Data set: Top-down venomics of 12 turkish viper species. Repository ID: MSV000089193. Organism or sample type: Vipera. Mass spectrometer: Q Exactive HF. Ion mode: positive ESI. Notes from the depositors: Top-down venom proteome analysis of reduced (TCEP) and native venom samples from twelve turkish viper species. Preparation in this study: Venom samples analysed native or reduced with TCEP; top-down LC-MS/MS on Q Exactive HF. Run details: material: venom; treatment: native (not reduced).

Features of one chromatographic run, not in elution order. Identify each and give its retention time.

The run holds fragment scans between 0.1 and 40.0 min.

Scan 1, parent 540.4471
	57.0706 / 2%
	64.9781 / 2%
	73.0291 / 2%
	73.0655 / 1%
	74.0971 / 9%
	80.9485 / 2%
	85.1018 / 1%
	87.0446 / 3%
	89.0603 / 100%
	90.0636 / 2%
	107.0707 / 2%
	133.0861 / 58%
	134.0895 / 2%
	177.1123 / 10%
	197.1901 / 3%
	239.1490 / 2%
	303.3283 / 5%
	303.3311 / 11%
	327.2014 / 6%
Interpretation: Likely formula C28H58O8 ([M+NH4]+, ion C28H62NO8+). Class: Organooxygen compounds. Eluted at 30.4 min.
Structure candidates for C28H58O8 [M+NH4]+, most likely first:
  25% CCCCCCCCCCCCCCOCCOCCOCCOCCOCCOCCOCCO
  8% CCCCCCCCCCCCC(C)OCCOCCOCCOCCOCCOCCOCCO (in silico)
  67% not listed

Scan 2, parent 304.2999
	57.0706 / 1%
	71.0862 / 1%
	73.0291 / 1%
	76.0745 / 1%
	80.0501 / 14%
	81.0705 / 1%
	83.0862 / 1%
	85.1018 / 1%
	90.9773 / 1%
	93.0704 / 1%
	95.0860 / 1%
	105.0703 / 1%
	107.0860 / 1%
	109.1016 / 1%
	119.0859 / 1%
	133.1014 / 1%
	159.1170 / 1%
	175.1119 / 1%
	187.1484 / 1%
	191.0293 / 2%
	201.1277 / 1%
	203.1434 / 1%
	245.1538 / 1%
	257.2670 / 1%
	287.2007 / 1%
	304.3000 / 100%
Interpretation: Main product ions: 80.0501 C5H6N+, 57.0706 C4H9+. Composition C21H38N+; not identified further. Class: Pyridines and derivatives. Eluted at 30.6 min.

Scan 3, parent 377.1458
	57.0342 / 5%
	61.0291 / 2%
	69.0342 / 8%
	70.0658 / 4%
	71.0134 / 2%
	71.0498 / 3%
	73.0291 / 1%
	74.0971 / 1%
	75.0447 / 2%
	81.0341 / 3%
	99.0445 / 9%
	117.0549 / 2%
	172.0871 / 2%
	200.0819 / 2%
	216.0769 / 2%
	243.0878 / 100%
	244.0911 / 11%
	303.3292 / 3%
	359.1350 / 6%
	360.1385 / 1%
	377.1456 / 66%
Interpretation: Neutral formula C17H20N4O6 ([M+H]+); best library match Riboflavin, SMILES Cc1cc2nc3c(=O)[nH]c(=O)nc-3n(CC(O)C(O)C(O)CO)c2cc1C. Regioisomers cannot be ruled out by MS2. (Pteridines and derivatives). Eluted at 7.4 min.

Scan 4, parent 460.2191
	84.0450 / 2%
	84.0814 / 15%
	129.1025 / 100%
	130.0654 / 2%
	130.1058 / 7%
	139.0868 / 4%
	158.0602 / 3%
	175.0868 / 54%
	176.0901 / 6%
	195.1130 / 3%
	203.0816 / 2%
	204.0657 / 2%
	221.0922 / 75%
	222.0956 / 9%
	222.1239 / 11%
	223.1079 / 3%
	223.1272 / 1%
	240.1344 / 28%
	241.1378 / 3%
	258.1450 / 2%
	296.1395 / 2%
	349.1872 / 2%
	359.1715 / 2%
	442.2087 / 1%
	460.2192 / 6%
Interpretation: Composition C22H30N5O6+; not identified further. Class: Carboxylic acids and derivatives. Eluted at 5.6 min.

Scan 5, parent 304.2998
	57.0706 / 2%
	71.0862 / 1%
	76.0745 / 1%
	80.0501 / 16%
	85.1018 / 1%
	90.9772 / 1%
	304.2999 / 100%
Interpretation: Cetylpyridinium, CCCCCCCCCCCCCCCC[n+]1ccccc1 or a close isomer (C21H38N, [M]+). Class: Pyridines and derivatives. Eluted at 31.2 min.
Structure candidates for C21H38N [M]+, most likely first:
  98% Cetylpyridinium, CCCCCCCCCCCCCCCC[n+]1ccccc1
  2% not listed

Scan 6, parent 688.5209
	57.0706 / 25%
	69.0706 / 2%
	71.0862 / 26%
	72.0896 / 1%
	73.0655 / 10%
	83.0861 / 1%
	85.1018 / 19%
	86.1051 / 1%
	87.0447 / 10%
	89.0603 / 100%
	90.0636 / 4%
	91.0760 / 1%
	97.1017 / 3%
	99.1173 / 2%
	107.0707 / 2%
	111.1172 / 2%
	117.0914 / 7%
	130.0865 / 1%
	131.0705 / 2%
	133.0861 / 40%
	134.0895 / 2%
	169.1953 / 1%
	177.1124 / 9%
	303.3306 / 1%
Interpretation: Likely formula C34H70O12 ([M+NH4]+, ion C34H74NO12+). Class: Organooxygen compounds. Eluted at 32.0 min.
Structure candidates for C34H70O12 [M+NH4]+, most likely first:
  52% CCCCCCCCCCCCOCCOCCOCCOCCOCCOCCOCCOCCOCCOCCOCCO
  48% not listed

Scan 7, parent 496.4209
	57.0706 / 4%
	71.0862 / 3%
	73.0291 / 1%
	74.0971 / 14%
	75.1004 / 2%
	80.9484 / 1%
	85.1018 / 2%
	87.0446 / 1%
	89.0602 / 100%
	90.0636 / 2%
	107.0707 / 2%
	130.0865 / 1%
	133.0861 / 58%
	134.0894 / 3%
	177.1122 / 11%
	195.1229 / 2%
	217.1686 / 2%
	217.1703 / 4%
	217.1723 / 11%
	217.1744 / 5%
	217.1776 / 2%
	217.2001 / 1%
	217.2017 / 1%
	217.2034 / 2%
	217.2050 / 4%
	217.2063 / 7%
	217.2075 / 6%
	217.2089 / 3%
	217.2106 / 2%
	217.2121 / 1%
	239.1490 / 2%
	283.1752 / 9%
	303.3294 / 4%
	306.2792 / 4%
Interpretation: Likely formula C26H54O7 ([M+NH4]+, ion C26H58NO7+). Class: Organooxygen compounds. Eluted at 32.6 min.
Structure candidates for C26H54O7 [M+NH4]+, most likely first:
  30% 3,6,9,12,15,18-Hexaoxadotriacontan-1-ol, CCCCCCCCCCCCCCOCCOCCOCCOCCOCCOCCO
  7% CCCCCCCCCCCCC(C)OCCOCCOCCOCCOCCOCCO (in silico)
  63% not listed

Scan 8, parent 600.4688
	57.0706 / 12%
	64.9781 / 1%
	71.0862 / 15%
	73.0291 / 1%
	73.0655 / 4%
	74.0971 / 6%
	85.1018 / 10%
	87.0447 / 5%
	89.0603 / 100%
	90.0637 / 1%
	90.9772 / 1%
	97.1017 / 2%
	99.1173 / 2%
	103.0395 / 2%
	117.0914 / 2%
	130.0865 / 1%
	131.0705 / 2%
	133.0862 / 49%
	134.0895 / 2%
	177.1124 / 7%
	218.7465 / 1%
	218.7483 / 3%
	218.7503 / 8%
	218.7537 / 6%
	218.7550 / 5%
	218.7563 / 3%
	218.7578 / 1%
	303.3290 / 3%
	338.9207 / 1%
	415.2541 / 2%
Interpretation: Peaks explained: 133.0862 C6H13O3+, 89.0603 C4H9O2+, 71.0862 C5H11+. Composition C30H66NO10+; not identified further. Class: Organooxygen compounds. Eluted at 32.2 min.

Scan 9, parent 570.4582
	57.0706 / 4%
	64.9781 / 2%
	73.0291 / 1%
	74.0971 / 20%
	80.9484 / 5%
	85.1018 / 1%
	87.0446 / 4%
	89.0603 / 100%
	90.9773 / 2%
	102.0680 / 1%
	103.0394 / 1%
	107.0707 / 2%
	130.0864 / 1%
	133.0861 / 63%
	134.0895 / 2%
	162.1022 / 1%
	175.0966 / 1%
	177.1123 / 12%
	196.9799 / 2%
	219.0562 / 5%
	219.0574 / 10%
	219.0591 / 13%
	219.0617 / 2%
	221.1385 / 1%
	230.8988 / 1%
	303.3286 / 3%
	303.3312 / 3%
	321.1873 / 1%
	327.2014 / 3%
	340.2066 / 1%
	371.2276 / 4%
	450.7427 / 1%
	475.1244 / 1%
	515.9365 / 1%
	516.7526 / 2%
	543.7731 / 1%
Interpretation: Composition C29H64NO9+; not identified further. Class: Organooxygen compounds. Eluted at 31.5 min.

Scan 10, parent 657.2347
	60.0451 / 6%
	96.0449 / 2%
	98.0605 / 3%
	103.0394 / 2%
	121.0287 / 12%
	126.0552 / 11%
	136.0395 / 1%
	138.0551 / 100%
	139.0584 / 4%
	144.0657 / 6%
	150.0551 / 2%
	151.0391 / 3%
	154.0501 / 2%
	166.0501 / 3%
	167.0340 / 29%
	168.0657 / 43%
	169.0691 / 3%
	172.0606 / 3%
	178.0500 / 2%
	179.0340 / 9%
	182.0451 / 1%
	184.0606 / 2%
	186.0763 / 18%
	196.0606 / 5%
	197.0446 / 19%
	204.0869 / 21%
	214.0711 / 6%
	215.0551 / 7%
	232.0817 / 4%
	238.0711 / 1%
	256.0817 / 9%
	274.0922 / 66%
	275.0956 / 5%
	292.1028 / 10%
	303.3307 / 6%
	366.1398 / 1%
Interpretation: Fragments: 274.0922 C11H16NO7+, 204.0869 C8H14NO5+, 197.0446 C9H9O5+, 168.0657 C8H10NO3+, 167.0340 C8H7O4+, 138.0551 C7H8NO2+. C25H42N2O19, seen as [M+H-H2O]+. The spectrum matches 3'-SLN, CC(=O)NC1C(O)OC(CO)C(OC2OC(CO)C(O)C(OC3(C(=O)O)CC(O)C(NC(C)=O)C(C(O)C(O)CO)O3)C2O)C1O (MSI level 2). The isomer 6'-SLN (CC(=O)NC1C(O)OC(CO)C(OC2OC(COC3(C(=O)O)CC(O)C(NC(C)=O)C(C(O)C(O)CO)O3)C(O)C(O)C2O)C1O) fits about as well. Belongs to Organooxygen compounds. Eluted at 22.8 min.

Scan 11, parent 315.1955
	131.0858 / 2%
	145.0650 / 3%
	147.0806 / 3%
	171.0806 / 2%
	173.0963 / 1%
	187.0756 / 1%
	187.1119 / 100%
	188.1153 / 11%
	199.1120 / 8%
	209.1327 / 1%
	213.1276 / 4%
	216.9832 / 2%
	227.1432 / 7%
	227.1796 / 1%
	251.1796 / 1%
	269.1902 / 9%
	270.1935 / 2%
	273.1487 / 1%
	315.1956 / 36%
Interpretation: [M+H]+ of 1,4a-dimethyl-9-oxo-7-propan-2-yl-3,4,10,10a-tetrahydro-2H-phenanthrene-1-carboxylic acid (C20H26O3); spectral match. O=C(O)C1(C)CCCC2(C)c3ccc(C(C)C)cc3C(=O)CC12. Compound class: Lipids and lipid-like molecules > Prenol lipids. Eluted at 30.6 min.

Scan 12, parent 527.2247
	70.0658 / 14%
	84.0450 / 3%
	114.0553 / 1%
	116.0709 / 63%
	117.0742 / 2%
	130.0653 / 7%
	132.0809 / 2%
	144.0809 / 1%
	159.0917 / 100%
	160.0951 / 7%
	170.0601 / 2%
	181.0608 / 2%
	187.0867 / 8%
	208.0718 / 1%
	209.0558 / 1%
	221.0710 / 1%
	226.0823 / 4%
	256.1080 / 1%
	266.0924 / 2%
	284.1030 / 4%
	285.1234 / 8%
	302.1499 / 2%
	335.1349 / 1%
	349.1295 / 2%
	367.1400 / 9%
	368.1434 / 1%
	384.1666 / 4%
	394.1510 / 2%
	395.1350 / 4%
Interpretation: Likely formula C25H30N6O7 ([M+H]+, ion C25H31N6O7+). Class: Polypeptides. Eluted at 11.6 min.
Structure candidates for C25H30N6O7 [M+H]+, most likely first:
  21% NC(=O)CC(NC(=O)C1CCC(=O)N1)C(=O)NC(Cc1c[nH]c2ccccc12)C(=O)N1CCCC1C(=O)O (in silico)
  79% not listed
